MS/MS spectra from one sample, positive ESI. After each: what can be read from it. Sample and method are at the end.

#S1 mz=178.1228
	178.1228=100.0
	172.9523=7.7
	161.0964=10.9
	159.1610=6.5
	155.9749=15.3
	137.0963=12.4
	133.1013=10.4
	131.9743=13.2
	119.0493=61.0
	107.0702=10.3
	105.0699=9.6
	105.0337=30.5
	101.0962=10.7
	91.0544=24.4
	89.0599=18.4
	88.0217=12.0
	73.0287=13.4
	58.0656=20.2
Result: Composition C11H16NO+; not identified further. Estimated probability 1.00. Elutes at 2.6 min.
Possible structures for C11H16NO [M]+ (probability): trimethyl(phenacyl)azanium, C[N+](C)(C)CC(=O)c1ccccc1 (32%); not listed (68%)
Assigned peaks: 178.1228 precursor; 161.0964 C11H13O+ (NH3 lost); 137.0963 C9H13O+ (C2H3N lost); 133.1013 C10H13+ (CH3NO lost); 119.0493 C8H7O+ (C3H9N lost); 105.0699 C8H9+ (C3H7NO lost); 105.0337 C7H5O+ (C4H11N lost); 101.0962 C6H13O+ (C5H3N lost); 91.0544 C7H7+ (C4H9NO lost); 58.0656 C3H8N+

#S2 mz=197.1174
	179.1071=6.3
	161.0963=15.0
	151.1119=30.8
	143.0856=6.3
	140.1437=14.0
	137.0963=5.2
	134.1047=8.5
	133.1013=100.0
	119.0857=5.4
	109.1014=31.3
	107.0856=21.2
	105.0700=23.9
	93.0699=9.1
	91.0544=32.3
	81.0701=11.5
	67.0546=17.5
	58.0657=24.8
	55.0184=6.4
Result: Composition C11H17O3+; not identified further. Estimated probability 1.00. Elutes at 2.7 min.
Possible structures for C11H16O3 [M+H]+ (probability): Loliolide, CC1(C)CC(O)CC2(C)OC(=O)C=C12 (26%); 1-oxacyclododec-9-ene-2,12-dione, O=C1CC=CCCCCCCC(=O)O1 (4%); not listed (70%)
Assigned peaks: 179.1071 C11H15O2+ (H2O lost); 161.0963 C11H13O+ (2 H2O lost); 151.1119 C10H15O+ (CH2O2 lost); 143.0856 C11H11+ (3 H2O lost); 137.0963 C9H13O+ (C2H4O2 lost); 133.1013 C10H13+ (CH2O2 + H2O lost); 119.0857 C9H11+ (C2H6O3 lost); 109.1014 C8H13+ (C3H4O3 lost); 107.0856 C8H11+ (C3H6O3 lost); 105.0700 C8H9+ (C3H8O3 lost); 93.0699 C7H9+; 91.0544 C7H7+; 81.0701 C6H9+; 67.0546 C5H7+; 55.0184 C3H3O+

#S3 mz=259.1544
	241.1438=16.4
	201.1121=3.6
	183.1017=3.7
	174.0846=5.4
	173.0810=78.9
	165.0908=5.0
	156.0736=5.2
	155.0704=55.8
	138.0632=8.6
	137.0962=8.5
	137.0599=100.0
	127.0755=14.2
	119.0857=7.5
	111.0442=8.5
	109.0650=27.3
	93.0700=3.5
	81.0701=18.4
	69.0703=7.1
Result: Composition C13H23O5+; not identified further. Estimated probability 0.99. Elutes at 2.7 min.
Assigned peaks: 241.1438 C13H21O4+ (H2O lost); 173.0810 C8H13O4+ (C5H10O lost); 165.0908 C10H13O2+ (C3H10O3 lost); 155.0704 C8H11O3+; 137.0962 C9H13O+; 137.0599 C8H9O2+; 127.0755 C7H11O2+; 119.0857 C9H11+; 111.0442 C6H7O2+; 109.0650 C7H9O+; 81.0701 C6H9+; 69.0703 C5H9+

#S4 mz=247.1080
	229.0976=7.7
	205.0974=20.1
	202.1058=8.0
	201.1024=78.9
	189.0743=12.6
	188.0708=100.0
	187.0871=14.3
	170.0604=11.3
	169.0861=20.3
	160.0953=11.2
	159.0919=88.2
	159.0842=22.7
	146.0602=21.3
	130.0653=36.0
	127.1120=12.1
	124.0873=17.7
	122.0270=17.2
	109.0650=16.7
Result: Formula C13H14N2O3, ion [M+H]+. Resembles N-Acetyltryptophan (CC(=O)NC(Cc1c[nH]c2ccccc12)C(=O)O) but not peak for peak; possibly an isomer. Elutes at 2.7 min.
Assigned peaks: 229.0976 C13H13N2O2+ (H2O lost); 205.0974 C11H13N2O2+ (C2H2O lost); 201.1024 C12H13N2O+ (CH2O2 lost); 188.0708 C11H10NO2+ (C2H5NO lost); 187.0871 C11H11N2O+ (C2H4O2 lost); 170.0604 C11H8NO+ (C2H7NO2 lost); 159.0919 C10H11N2+ (C3H4O3 lost); 146.0602 C9H8NO+; 130.0653 C9H8N+

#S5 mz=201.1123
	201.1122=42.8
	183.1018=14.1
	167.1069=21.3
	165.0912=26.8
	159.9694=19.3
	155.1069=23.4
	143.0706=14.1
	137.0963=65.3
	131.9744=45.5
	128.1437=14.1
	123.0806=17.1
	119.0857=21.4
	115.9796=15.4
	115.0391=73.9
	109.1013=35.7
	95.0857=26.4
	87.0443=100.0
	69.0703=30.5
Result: Precursor ion composition C10H17O4+; no structure assigned. Elutes at 2.7 min.
Assigned peaks: 201.1122 precursor; 183.1018 C10H15O3+ (H2O lost); 165.0912 C10H13O2+ (2 H2O lost); 155.1069 C9H15O2+ (CH2O2 lost); 143.0706 C7H11O3+ (C3H6O lost); 137.0963 C9H13O+ (CH2O2 + H2O lost); 123.0806 C8H11O+ (C2H6O3 lost); 119.0857 C9H11+ (CH6O4 lost); 115.0391 C5H7O3+ (C5H10O lost); 109.1013 C8H13+ (C2H4O4 lost); 95.0857 C7H11+; 87.0443 C4H7O2+; 69.0703 C5H9+

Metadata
Sample origin: Mus musculus
Instrument: Q Exactive
Material: serum
Method: C18 positive mode DDA Q Exactive
Data set: Maternal Infant Mouse Antibiotics
